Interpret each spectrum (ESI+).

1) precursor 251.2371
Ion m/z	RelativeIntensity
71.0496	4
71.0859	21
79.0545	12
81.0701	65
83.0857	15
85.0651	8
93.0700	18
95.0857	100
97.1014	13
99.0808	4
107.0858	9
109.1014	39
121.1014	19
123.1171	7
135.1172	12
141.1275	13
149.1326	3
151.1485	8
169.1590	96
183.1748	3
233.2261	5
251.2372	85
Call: The ion is C17H31O+. Likely class: Organooxygen compounds. It comes off at 775 s.
Peak formulas, by exact mass: m/z 251.2372 precursor; m/z 233.2261 C17H29+ loss of H2O; m/z 169.1590 C11H21O+ loss of C6H10; m/z 151.1485 C11H19+; m/z 141.1275 C9H17O+; m/z 135.1172 C10H15+; m/z 123.1171 C9H15+; m/z 121.1014 C9H13+; m/z 109.1014 C8H13+; m/z 107.0858 C8H11+; m/z 99.0808 C6H11O+; m/z 97.1014 C7H13+; m/z 95.0857 C7H11+; m/z 93.0700 C7H9+; m/z 85.0651 C5H9O+; m/z 83.0857 C6H11+; m/z 81.0701 C6H9+; m/z 79.0545 C6H7+; m/z 71.0859 C5H11+; m/z 71.0496 C4H7O+

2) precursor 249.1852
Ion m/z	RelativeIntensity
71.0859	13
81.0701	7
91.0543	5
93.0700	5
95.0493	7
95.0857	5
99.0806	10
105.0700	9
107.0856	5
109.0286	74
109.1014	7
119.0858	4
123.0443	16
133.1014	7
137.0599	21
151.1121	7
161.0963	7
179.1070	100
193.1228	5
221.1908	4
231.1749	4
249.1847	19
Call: The ion is C16H25O2+. It comes off at 741 s.
Peak formulas, by exact mass: m/z 249.1847 precursor; m/z 231.1749 C16H23O+ loss of H2O; m/z 221.1908 C15H25O+ loss of CO; m/z 193.1228 C12H17O2+ loss of C4H8; m/z 179.1070 C11H15O2+ loss of C5H10; m/z 161.0963 C11H13O+ loss of C5H12O; m/z 151.1121 C10H15O+ loss of C6H10O; m/z 137.0599 C8H9O2+; m/z 133.1014 C10H13+; m/z 123.0443 C7H7O2+; m/z 119.0858 C9H11+; m/z 109.1014 C8H13+; m/z 109.0286 C6H5O2+; m/z 107.0856 C8H11+; m/z 105.0700 C8H9+; m/z 99.0806 C6H11O+; m/z 95.0857 C7H11+; m/z 95.0493 C6H7O+; m/z 93.0700 C7H9+; m/z 91.0543 C7H7+; m/z 81.0701 C6H9+; m/z 71.0859 C5H11+

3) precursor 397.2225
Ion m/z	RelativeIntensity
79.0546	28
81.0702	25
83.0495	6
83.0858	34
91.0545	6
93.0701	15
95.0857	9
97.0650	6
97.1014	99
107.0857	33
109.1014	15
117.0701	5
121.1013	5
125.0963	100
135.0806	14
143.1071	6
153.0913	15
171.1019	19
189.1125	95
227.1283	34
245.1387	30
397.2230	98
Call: The ion is C21H33O7+. Another ion of the same compound would help confirm this. It comes off at 757 s.
Peak formulas, by exact mass: m/z 397.2230 precursor; m/z 245.1387 C12H21O5+; m/z 227.1283 C12H19O4+; m/z 189.1125 C9H17O4+; m/z 171.1019 C9H15O3+; m/z 153.0913 C9H13O2+; m/z 143.1071 C8H15O2+; m/z 135.0806 C9H11O+; m/z 125.0963 C8H13O+; m/z 121.1013 C9H13+; m/z 117.0701 C9H9+; m/z 109.1014 C8H13+; m/z 107.0857 C8H11+; m/z 97.1014 C7H13+; m/z 97.0650 C6H9O+; m/z 95.0857 C7H11+; m/z 93.0701 C7H9+; m/z 91.0545 C7H7+; m/z 83.0858 C6H11+; m/z 83.0495 C5H7O+; m/z 81.0702 C6H9+; m/z 79.0546 C6H7+

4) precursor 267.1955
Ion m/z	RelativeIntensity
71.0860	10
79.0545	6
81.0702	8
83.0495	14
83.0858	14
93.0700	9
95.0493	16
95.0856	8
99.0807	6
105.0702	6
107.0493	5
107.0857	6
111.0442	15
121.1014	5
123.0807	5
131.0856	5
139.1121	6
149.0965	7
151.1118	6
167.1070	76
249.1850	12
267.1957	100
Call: The ion is C16H27O3+. It comes off at 741 s.
Peak formulas, by exact mass: m/z 267.1957 precursor; m/z 249.1850 C16H25O2+ loss of H2O; m/z 167.1070 C10H15O2+; m/z 151.1118 C10H15O+; m/z 149.0965 C10H13O+; m/z 139.1121 C9H15O+; m/z 131.0856 C10H11+; m/z 123.0807 C8H11O+; m/z 121.1014 C9H13+; m/z 111.0442 C6H7O2+; m/z 107.0857 C8H11+; m/z 107.0493 C7H7O+; m/z 105.0702 C8H9+; m/z 99.0807 C6H11O+; m/z 95.0856 C7H11+; m/z 95.0493 C6H7O+; m/z 93.0700 C7H9+; m/z 83.0858 C6H11+; m/z 83.0495 C5H7O+; m/z 81.0702 C6H9+; m/z 79.0545 C6H7+; m/z 71.0860 C5H11+

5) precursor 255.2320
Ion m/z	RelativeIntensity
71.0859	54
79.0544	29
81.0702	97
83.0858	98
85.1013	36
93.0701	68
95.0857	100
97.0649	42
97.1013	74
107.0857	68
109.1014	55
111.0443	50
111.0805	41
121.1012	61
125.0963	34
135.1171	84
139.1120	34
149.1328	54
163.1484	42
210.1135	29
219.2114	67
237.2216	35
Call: The ion is C16H31O2+. Likely class: Fatty Acyls. It comes off at 761 s.
Peak formulas, by exact mass: m/z 237.2216 C16H29O+ loss of H2O; m/z 219.2114 C16H27+ loss of 2 H2O; m/z 139.1120 C9H15O+; m/z 135.1171 C10H15+; m/z 125.0963 C8H13O+; m/z 121.1012 C9H13+; m/z 111.0805 C7H11O+; m/z 109.1014 C8H13+; m/z 107.0857 C8H11+; m/z 97.1013 C7H13+; m/z 97.0649 C6H9O+; m/z 95.0857 C7H11+; m/z 93.0701 C7H9+; m/z 85.1013 C6H13+; m/z 83.0858 C6H11+; m/z 81.0702 C6H9+; m/z 79.0544 C6H7+; m/z 71.0859 C5H11+

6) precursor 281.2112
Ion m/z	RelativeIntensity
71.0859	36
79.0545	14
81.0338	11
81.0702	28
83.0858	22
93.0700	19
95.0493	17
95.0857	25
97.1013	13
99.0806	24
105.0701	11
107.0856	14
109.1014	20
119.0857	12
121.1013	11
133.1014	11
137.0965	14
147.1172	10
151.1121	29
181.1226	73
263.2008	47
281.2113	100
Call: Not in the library, but it fragments like FA 18:3;O offset by -14.0157 = -CH2. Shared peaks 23, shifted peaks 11. So [M+H]+ of C17H28O3. The scaffold is a hypothesis. It comes off at 762 s.
Peak formulas, by exact mass: m/z 281.2113 precursor; m/z 263.2008 C17H27O2+ loss of H2O; m/z 151.1121 C10H15O+; m/z 147.1172 C11H15+; m/z 137.0965 C9H13O+; m/z 133.1014 C10H13+; m/z 121.1013 C9H13+; m/z 119.0857 C9H11+; m/z 109.1014 C8H13+; m/z 107.0856 C8H11+; m/z 105.0701 C8H9+; m/z 99.0806 C6H11O+; m/z 97.1013 C7H13+; m/z 95.0857 C7H11+; m/z 95.0493 C6H7O+; m/z 93.0700 C7H9+; m/z 83.0858 C6H11+; m/z 81.0702 C6H9+; m/z 81.0338 C5H5O+; m/z 79.0545 C6H7+; m/z 71.0859 C5H11+

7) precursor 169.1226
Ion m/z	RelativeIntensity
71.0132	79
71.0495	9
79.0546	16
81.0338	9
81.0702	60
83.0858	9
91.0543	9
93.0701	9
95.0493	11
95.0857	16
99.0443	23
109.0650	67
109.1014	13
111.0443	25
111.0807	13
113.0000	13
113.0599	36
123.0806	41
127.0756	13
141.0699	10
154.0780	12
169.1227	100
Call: The ion is C10H17O2+. It comes off at 772 s.
Peak formulas, by exact mass: m/z 169.1227 precursor; m/z 127.0756 C7H11O2+ loss of C3H6; m/z 123.0806 C8H11O+ loss of C2H6O; m/z 113.0599 C6H9O2+ loss of C4H8; m/z 111.0807 C7H11O+ loss of C3H6O; m/z 111.0443 C6H7O2+ loss of C4H10; m/z 109.1014 C8H13+ loss of C2H4O2; m/z 109.0650 C7H9O+ loss of C3H8O; m/z 99.0443 C5H7O2+ loss of C5H10; m/z 95.0857 C7H11+ loss of C3H6O2; m/z 95.0493 C6H7O+ loss of C4H10O; m/z 93.0701 C7H9+ loss of C3H8O2; m/z 91.0543 C7H7+ loss of C3H10O2; m/z 83.0858 C6H11+ loss of C4H6O2; m/z 81.0702 C6H9+ loss of C4H8O2; m/z 81.0338 C5H5O+ loss of C5H12O; m/z 79.0546 C6H7+ loss of C4H10O2; m/z 71.0495 C4H7O+ loss of C6H10O; m/z 71.0132 C3H3O2+ loss of C7H14

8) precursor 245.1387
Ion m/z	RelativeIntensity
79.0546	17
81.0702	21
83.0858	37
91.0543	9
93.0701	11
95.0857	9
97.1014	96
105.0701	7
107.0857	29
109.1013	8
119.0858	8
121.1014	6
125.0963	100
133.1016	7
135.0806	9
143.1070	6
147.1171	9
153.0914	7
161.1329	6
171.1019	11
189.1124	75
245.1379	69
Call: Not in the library, but it fragments like Diethyl 2-methyl-3-oxosuccinate (CCOC(=O)C(=O)C(C)C(=O)OCC) offset by +42.0470 = +C3H6. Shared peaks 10, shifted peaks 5. Ion C12H21O5+, neutral C12H20O5. Treat the relationship as a lead only. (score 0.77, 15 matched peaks). It comes off at 770 s.
Peak formulas, by exact mass: m/z 245.1379 precursor; m/z 189.1124 C9H17O4+ loss of C3H4O; m/z 171.1019 C9H15O3+ loss of C3H6O2; m/z 153.0914 C9H13O2+ loss of C3H8O3; m/z 135.0806 C9H11O+; m/z 125.0963 C8H13O+; m/z 121.1014 C9H13+; m/z 109.1013 C8H13+; m/z 107.0857 C8H11+; m/z 97.1014 C7H13+; m/z 93.0701 C7H9+; m/z 83.0858 C6H11+; m/z 81.0702 C6H9+; m/z 79.0546 C6H7+

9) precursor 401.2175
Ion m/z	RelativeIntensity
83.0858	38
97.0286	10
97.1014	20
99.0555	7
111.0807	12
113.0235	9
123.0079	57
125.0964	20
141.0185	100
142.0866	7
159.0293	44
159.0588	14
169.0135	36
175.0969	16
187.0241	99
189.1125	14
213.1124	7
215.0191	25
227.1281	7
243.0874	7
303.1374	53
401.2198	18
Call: Ion C20H33O8+, likely [M+H]+ of C20H32O8; structure open. It comes off at 743 s.
Peak formulas, by exact mass: m/z 401.2198 precursor; m/z 243.0874 C11H15O6+; m/z 227.1281 C12H19O4+; m/z 215.0191 C8H7O7+; m/z 213.1124 C11H17O4+; m/z 189.1125 C9H17O4+; m/z 187.0241 C7H7O6+; m/z 175.0969 C8H15O4+; m/z 169.0135 C7H5O5+; m/z 159.0293 C6H7O5+; m/z 141.0185 C6H5O4+; m/z 125.0964 C8H13O+; m/z 113.0235 C5H5O3+; m/z 111.0807 C7H11O+; m/z 97.1014 C7H13+; m/z 97.0286 C5H5O2+; m/z 83.0858 C6H11+

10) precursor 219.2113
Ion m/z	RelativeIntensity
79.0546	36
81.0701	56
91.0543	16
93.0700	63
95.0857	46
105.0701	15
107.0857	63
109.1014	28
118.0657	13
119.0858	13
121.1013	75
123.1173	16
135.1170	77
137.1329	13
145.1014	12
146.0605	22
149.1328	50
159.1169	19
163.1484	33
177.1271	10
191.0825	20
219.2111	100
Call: The ion is C16H27+. It comes off at 774 s.
Peak formulas, by exact mass: m/z 219.2111 precursor; m/z 163.1484 C12H19+ loss of C4H8; m/z 149.1328 C11H17+ loss of C5H10; m/z 137.1329 C10H17+ loss of C6H10; m/z 135.1170 C10H15+ loss of C6H12; m/z 123.1173 C9H15+ loss of C7H12; m/z 121.1013 C9H13+ loss of C7H14; m/z 119.0858 C9H11+; m/z 109.1014 C8H13+; m/z 107.0857 C8H11+; m/z 105.0701 C8H9+; m/z 95.0857 C7H11+; m/z 93.0700 C7H9+; m/z 91.0543 C7H7+; m/z 81.0701 C6H9+; m/z 79.0546 C6H7+

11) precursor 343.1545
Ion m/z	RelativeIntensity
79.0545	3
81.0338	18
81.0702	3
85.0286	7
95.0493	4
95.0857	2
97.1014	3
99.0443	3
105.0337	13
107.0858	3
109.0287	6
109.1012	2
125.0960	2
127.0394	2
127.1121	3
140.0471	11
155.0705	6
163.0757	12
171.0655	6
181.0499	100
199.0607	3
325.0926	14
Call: Best ion formula, uncertain: C20H23O5+. It comes off at 736 s.
Peak formulas, by exact mass: m/z 181.0499 C9H9O4+; m/z 171.0655 C8H11O4+; m/z 163.0757 C10H11O2+; m/z 155.0705 C8H11O3+; m/z 140.0471 C7H8O3+•; m/z 109.0287 C6H5O2+; m/z 105.0337 C7H5O+; m/z 95.0493 C6H7O+; m/z 85.0286 C4H5O2+; m/z 81.0338 C5H5O+

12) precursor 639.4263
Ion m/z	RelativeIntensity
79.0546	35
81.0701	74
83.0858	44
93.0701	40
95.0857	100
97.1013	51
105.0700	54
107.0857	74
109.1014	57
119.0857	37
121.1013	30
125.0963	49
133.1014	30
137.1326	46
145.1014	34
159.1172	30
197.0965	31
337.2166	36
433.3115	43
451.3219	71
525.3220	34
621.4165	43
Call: Formula only (level 4): ion C39H59O7+; adduct uncertain. It comes off at 771 s.
Peak formulas, by exact mass: m/z 621.4165 C39H57O6+ loss of H2O; m/z 525.3220 C32H45O6+; m/z 451.3219 C30H43O3+; m/z 433.3115 C30H41O2+; m/z 337.2166 C23H29O2+; m/z 197.0965 C14H13O+; m/z 159.1172 C12H15+; m/z 145.1014 C11H13+; m/z 137.1326 C10H17+; m/z 133.1014 C10H13+; m/z 125.0963 C8H13O+; m/z 121.1013 C9H13+; m/z 119.0857 C9H11+; m/z 109.1014 C8H13+; m/z 107.0857 C8H11+; m/z 105.0700 C8H9+; m/z 97.1013 C7H13+; m/z 95.0857 C7H11+; m/z 93.0701 C7H9+; m/z 83.0858 C6H11+; m/z 81.0701 C6H9+; m/z 79.0546 C6H7+

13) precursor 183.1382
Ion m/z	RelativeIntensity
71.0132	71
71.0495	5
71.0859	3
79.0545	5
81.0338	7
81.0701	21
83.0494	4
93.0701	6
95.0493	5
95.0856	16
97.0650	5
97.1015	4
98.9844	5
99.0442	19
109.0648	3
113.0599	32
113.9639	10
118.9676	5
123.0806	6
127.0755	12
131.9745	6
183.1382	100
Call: The ion is C11H19O2+. It comes off at 775 s.
Peak formulas, by exact mass: m/z 183.1382 precursor; m/z 127.0755 C7H11O2+ loss of C4H8; m/z 123.0806 C8H11O+ loss of C3H8O; m/z 113.0599 C6H9O2+ loss of C5H10; m/z 109.0648 C7H9O+ loss of C4H10O; m/z 99.0442 C5H7O2+ loss of C6H12; m/z 97.1015 C7H13+ loss of C4H6O2; m/z 97.0650 C6H9O+ loss of C5H10O; m/z 95.0856 C7H11+ loss of C4H8O2; m/z 95.0493 C6H7O+ loss of C5H12O; m/z 93.0701 C7H9+ loss of C4H10O2; m/z 83.0494 C5H7O+; m/z 81.0701 C6H9+; m/z 81.0338 C5H5O+; m/z 79.0545 C6H7+; m/z 71.0859 C5H11+; m/z 71.0495 C4H7O+; m/z 71.0132 C3H3O2+

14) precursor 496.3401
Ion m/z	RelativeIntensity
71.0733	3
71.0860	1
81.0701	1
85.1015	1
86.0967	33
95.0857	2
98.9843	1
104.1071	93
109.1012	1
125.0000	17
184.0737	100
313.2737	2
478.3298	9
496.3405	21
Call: Fragments are those of a lysophosphatidylcholine. Mass fits LPC 16:0, C24H50NO7P, as [M+H]+. It comes off at 766 s.
Peak formulas, by exact mass: m/z 496.3405 precursor; m/z 478.3298 C24H49NO6P+ loss of H2O; m/z 184.0737 C5H15NO4P+; m/z 125.0000 C2H6O4P+; m/z 104.1071 C5H14NO+; m/z 86.0967 C5H12N+

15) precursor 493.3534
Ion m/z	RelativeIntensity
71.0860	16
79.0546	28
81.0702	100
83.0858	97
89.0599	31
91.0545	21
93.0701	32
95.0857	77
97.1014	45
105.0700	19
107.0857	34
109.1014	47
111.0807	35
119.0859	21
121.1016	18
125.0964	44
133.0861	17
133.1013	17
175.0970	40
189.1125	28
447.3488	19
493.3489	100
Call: Not annotated. It comes off at 767 s.

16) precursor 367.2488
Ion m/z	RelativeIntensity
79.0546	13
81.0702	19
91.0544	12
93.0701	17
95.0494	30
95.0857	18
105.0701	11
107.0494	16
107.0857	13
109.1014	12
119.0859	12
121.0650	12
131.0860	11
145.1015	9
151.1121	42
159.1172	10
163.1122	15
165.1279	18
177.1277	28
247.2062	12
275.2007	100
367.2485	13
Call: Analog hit: FA 18:2;O3 | [M+H-H2O]+ | delta +56.0262 | +C3H4O. 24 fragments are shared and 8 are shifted. That gives C21H35O5+. The scaffold is a hypothesis. It comes off at 766 s.
Peak formulas, by exact mass: m/z 367.2485 precursor; m/z 275.2007 C18H27O2+ loss of C3H8O3; m/z 177.1277 C12H17O+; m/z 165.1279 C11H17O+; m/z 163.1122 C11H15O+; m/z 159.1172 C12H15+; m/z 151.1121 C10H15O+; m/z 145.1015 C11H13+; m/z 131.0860 C10H11+; m/z 119.0859 C9H11+; m/z 109.1014 C8H13+; m/z 107.0857 C8H11+; m/z 105.0701 C8H9+; m/z 95.0857 C7H11+; m/z 95.0494 C6H7O+; m/z 93.0701 C7H9+; m/z 91.0544 C7H7+; m/z 81.0702 C6H9+; m/z 79.0546 C6H7+

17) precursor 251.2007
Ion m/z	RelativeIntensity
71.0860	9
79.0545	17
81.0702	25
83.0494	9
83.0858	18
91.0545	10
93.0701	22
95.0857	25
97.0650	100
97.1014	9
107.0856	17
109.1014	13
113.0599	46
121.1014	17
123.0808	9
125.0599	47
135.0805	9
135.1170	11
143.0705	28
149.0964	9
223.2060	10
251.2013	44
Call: The ion is C16H27O2+. It comes off at 765 s.
Peak formulas, by exact mass: m/z 251.2013 precursor; m/z 223.2060 C15H27O+ loss of CO; m/z 149.0964 C10H13O+; m/z 135.1170 C10H15+; m/z 135.0805 C9H11O+; m/z 125.0599 C7H9O2+; m/z 123.0808 C8H11O+; m/z 121.1014 C9H13+; m/z 113.0599 C6H9O2+; m/z 109.1014 C8H13+; m/z 107.0856 C8H11+; m/z 97.1014 C7H13+; m/z 97.0650 C6H9O+; m/z 95.0857 C7H11+; m/z 93.0701 C7H9+; m/z 91.0545 C7H7+; m/z 83.0858 C6H11+; m/z 83.0494 C5H7O+; m/z 81.0702 C6H9+; m/z 79.0545 C6H7+; m/z 71.0860 C5H11+

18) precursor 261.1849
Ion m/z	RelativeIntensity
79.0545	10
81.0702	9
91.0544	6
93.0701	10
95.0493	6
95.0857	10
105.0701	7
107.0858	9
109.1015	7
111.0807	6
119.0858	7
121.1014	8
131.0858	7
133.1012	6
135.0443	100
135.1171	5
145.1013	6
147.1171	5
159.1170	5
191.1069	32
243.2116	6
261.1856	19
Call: The ion is C17H25O2+. It comes off at 767 s.
Peak formulas, by exact mass: m/z 261.1856 precursor; m/z 191.1069 C12H15O2+ loss of C5H10; m/z 159.1170 C12H15+; m/z 147.1171 C11H15+; m/z 145.1013 C11H13+; m/z 135.1171 C10H15+; m/z 135.0443 C8H7O2+; m/z 133.1012 C10H13+; m/z 131.0858 C10H11+; m/z 121.1014 C9H13+; m/z 119.0858 C9H11+; m/z 111.0807 C7H11O+; m/z 109.1015 C8H13+; m/z 107.0858 C8H11+; m/z 105.0701 C8H9+; m/z 95.0857 C7H11+; m/z 95.0493 C6H7O+; m/z 93.0701 C7H9+; m/z 91.0544 C7H7+; m/z 81.0702 C6H9+; m/z 79.0545 C6H7+

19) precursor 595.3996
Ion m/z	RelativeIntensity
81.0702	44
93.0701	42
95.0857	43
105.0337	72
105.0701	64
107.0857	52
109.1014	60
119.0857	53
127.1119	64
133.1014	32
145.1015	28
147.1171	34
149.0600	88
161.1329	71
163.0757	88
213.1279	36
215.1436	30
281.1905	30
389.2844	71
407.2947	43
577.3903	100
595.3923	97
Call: No confident match or formula. It comes off at 757 s.

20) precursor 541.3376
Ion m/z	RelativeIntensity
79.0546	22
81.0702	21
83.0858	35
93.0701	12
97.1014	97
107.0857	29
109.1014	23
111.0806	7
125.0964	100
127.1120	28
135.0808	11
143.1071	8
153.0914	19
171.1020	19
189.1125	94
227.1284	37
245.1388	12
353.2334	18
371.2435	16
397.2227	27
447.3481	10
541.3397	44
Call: Best ion formula, uncertain: C29H49O9+. It comes off at 755 s.
Peak formulas, by exact mass: m/z 541.3397 precursor; m/z 397.2227 C21H33O7+; m/z 371.2435 C20H35O6+; m/z 353.2334 C20H33O5+; m/z 245.1388 C12H21O5+; m/z 227.1284 C12H19O4+; m/z 189.1125 C9H17O4+; m/z 171.1020 C9H15O3+; m/z 153.0914 C9H13O2+; m/z 143.1071 C8H15O2+; m/z 135.0808 C9H11O+; m/z 127.1120 C8H15O+; m/z 125.0964 C8H13O+; m/z 111.0806 C7H11O+; m/z 109.1014 C8H13+; m/z 107.0857 C8H11+; m/z 97.1014 C7H13+; m/z 93.0701 C7H9+; m/z 83.0858 C6H11+; m/z 81.0702 C6H9+; m/z 79.0546 C6H7+

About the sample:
Organism or sample type: Solanum lycopersicum
MS platform: Q Exactive
Method: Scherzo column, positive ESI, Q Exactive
Extract: methanol-water (1:1)
Material: Seed
Title: Tomato Endophyte Positive Mode
